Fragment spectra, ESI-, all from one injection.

{"Id": "F1", "PrecursorCharge": "1-", "ParentMz": 311.2220, "peakList": [[57.0345, 1], [87.0450, 10, "C4H7O2-"], [171.1019, 1], [201.1129, 7, "C10H17O4- (loss of C8H14)"], [211.1340, 2, "C12H19O3- (loss of C6H12O)"], [223.1698, 43, "C14H23O2- (loss of C4H8O2)"], [224.1735, 1], [235.1699, 5, "C15H23O2- (loss of C3H8O2)"], [253.1799, 1], [275.2009, 7, "C18H27O2- (loss of 2 H2O)"], [293.2115, 14, "C18H29O3- (loss of H2O)"], [309.2077, 1], [311.2218, 100, "C18H31O4- precursor"]]}
Call: The ion is C18H31O4-. RT = 5.1 min Energy setting: 30.

{"Id": "F2", "PrecursorCharge": "1-", "ParentMz": 631.3476, "peakList": [[71.0138, 8, "C3H3O2-"], [72.9930, 19, "C2HO3-"], [73.0294, 4, "C3H5O2-"], [85.0294, 12, "C4H5O2-"], [89.0243, 13, "C3H5O3-"], [101.0242, 9, "C4H5O3-"], [103.0035, 18, "C3H3O4-"], [113.0242, 64, "C5H5O3-"], [131.0347, 19, "C5H7O4-"], [133.0140, 6, "C4H5O5-"], [157.0139, 7, "C6H5O5-"], [163.0247, 4], [175.0245, 23, "C6H7O6-"], [193.0349, 100, "C6H9O7-"], [453.3013, 4, "C29H41O4- (loss of C6H10O6)"], [454.3032, 11], [455.3148, 87, "C29H43O4- (loss of C6H8O6)"], [456.3184, 4]]}
Call: Ion formula probably C35H51O10-. RT = 5.1 min Energy setting: 30.

{"Id": "F3", "PrecursorCharge": "1-", "ParentMz": 309.2064, "peakList": [[96.9601, 9], [97.0293, 5, "C5H5O2-"], [111.0813, 7, "C7H11O- (loss of C11H18O3)"], [137.0968, 13, "C9H13O- (loss of C9H16O3)"], [171.1025, 29, "C9H15O3- (loss of C9H14O)"], [185.1182, 6, "C10H17O3- (loss of C8H12O)"], [195.1015, 7, "C11H15O3- (loss of C7H14O)"], [195.1387, 8, "C12H19O2- (loss of C6H10O2)"], [197.1178, 22, "C11H17O3- (loss of C7H12O)"], [209.1540, 5, "C13H21O2- (loss of C5H8O2)"], [211.1339, 9, "C12H19O3- (loss of C6H10O)"], [221.1541, 9, "C14H21O2- (loss of C4H8O2)"], [223.1347, 6], [247.2065, 7, "C17H27O- (loss of CH2O3)"], [251.1655, 5, "C15H23O3- (loss of C3H6O)"], [273.1862, 5, "C18H25O2- (loss of 2 H2O)"], [291.1958, 100, "C18H27O3- (loss of H2O)"], [309.2067, 54, "C18H29O4- precursor"]]}
Call: The ion is C18H29O4-. RT = 5.1 min Energy setting: 30.

{"Id": "F4", "PrecursorCharge": "1-", "ParentMz": 309.2064, "peakList": [[96.9601, 9], [111.0813, 39, "C7H11O- (loss of C11H18O3)"], [119.0865, 12, "C9H11- (loss of C9H18O4)"], [137.0971, 17, "C9H13O- (loss of C9H16O3)"], [171.1023, 50, "C9H15O3- (loss of C9H14O)"], [185.1182, 21, "C10H17O3- (loss of C8H12O)"], [195.1380, 9, "C12H19O2- (loss of C6H10O2)"], [197.1178, 100, "C11H17O3- (loss of C7H12O)"], [209.1542, 84, "C13H21O2- (loss of C5H8O2)"], [211.1335, 23, "C12H19O3- (loss of C6H10O)"], [223.1709, 24], [225.1496, 36, "C13H21O3- (loss of C5H8O)"], [233.1537, 19, "C15H21O2- (loss of C3H8O2)"], [251.1651, 37, "C15H23O3- (loss of C3H6O)"], [263.2012, 8, "C17H27O2- (loss of CH2O2)"], [273.1859, 14, "C18H25O2- (loss of 2 H2O)"], [291.1962, 84, "C18H27O3- (loss of H2O)"], [309.2080, 51, "C18H29O4- precursor"]]}
Call: The ion is C18H29O4-. RT = 5.1 min Energy setting: 30.

{"Id": "F5", "PrecursorCharge": "1-", "ParentMz": 207.0506, "peakList": [[59.0137, 24, "C2H3O2- (loss of C5H8O5)"], [73.0293, 36, "C3H5O2- (loss of C4H6O5)"], [79.9573, 38], [89.0247, 10, "C3H5O3- (loss of C4H6O4)"], [125.8742, 13], [127.8701, 21], [133.0506, 16, "C5H9O4- (loss of C2H2O3)"], [161.0451, 100, "C6H9O5- (loss of CH2O2)"], [163.8451, 10], [168.0157, 34]]}
Call: The ion is C7H11O7-. RT = 5.0 min Energy setting: 30.

{"Id": "F6", "PrecursorCharge": "1-", "ParentMz": 554.3476, "peakList": [[124.0069, 1], [138.8430, 1], [147.0449, 5, "C9H7O2-"], [164.0713, 65, "C9H10NO2-"], [165.0747, 21], [370.2745, 2], [371.2787, 3], [388.2850, 4, "C24H38NO3- (loss of C9H10O3)"], [389.2879, 5], [406.2948, 7, "C24H40NO4- (loss of C9H8O2)"], [407.2986, 11], [419.2077, 2], [447.2161, 5], [463.1979, 9], [509.2036, 5], [520.3655, 3], [554.3477, 100, "C33H48NO6- precursor"]]}
Call: The ion is C33H48NO6-. Likely class: Steroids and steroid derivatives. RT = 5.1 min Energy setting: 30.

{"Id": "F7", "PrecursorCharge": "1-", "ParentMz": 385.2220, "peakList": [[57.0345, 5, "C3H5O-"], [59.0138, 5, "C2H3O2-"], [71.0137, 5, "C3H3O2-"], [75.0086, 59, "C2H3O3-"], [83.0137, 3, "C4H3O2-"], [85.0293, 50, "C4H5O2-"], [95.0136, 5, "C5H3O2-"], [99.0085, 2, "C4H3O3-"], [113.0242, 36, "C5H5O3-"], [129.0189, 3, "C5H5O4-"], [157.0135, 3, "C6H5O5-"], [255.1784, 3], [256.1811, 5], [325.1996, 6], [354.2617, 4], [355.2690, 4], [367.2108, 5, "C20H31O6- (loss of H2O)"], [385.2220, 100, "C20H33O7- precursor"]]}
Call: The ion is C20H33O7-. RT = 5.1 min Energy setting: 30.

{"Id": "F8", "PrecursorCharge": "1-", "ParentMz": 437.2902, "peakList": [[152.9955, 6], [391.2834, 100, "C24H39O4- (loss of CH2O2)"], [392.2876, 4]]}
Call: The ion is C25H41O6-. Likely class: Steroids and steroid derivatives. RT = 5.1 min Energy setting: 30.

{"Id": "F9", "PrecursorCharge": "1-", "ParentMz": 89.0242, "peakList": [[41.0032, 1, "C2HO- (loss of CH4O2)"], [43.0189, 15, "C2H3O- (loss of CH2O2)"], [59.0138, 4, "C2H3O2- (loss of CH2O)"], [71.0136, 2, "C3H3O2- (loss of H2O)"], [87.0087, 1], [89.0242, 100, "C3H5O3- precursor"]]}
Call: The ion is C3H5O3-. RT = 5.1 min Energy setting: 30.

{"Id": "F10", "PrecursorCharge": "1-", "ParentMz": 435.2747, "peakList": [[131.0824, 11], [152.9955, 4], [173.1040, 29], [349.3214, 7], [389.2686, 100, "C24H37O4- (loss of CH2O2)"], [390.2703, 3], [393.3112, 40], [418.3063, 4]]}
Call: The ion is C25H39O6-. Likely class: Steroids and steroid derivatives. RT = 5.2 min Energy setting: 30.

{"Id": "F11", "PrecursorCharge": "1-", "ParentMz": 451.2691, "peakList": [[61.9882, 5], [405.2634, 100, "C24H37O5- (loss of CH2O2)"], [406.2660, 4], [423.2737, 12, "C24H39O6- (loss of CO)"]]}
Call: The ion is C25H39O7-. Likely class: Steroids and steroid derivatives. RT = 5.1 min Energy setting: 30.

{"Id": "F12", "PrecursorCharge": "1-", "ParentMz": 453.2847, "peakList": [[385.2215, 4, "C20H33O7- (loss of C5H8)"], [407.2788, 100, "C24H39O5- (loss of CH2O2)"], [408.2821, 3]]}
Call: The ion is C25H41O7-. RT = 5.1 min Energy setting: 30.

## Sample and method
Source: Mus musculus
MS platform: Thermo Orbitrap Exploris 120
This injection: treatment: sodium fluoride (gavage); dose: 24 mg/kg; extract: 80% methanol-water; time: 8 weeks; material: ileal contents; strain: C57BL/6J
Data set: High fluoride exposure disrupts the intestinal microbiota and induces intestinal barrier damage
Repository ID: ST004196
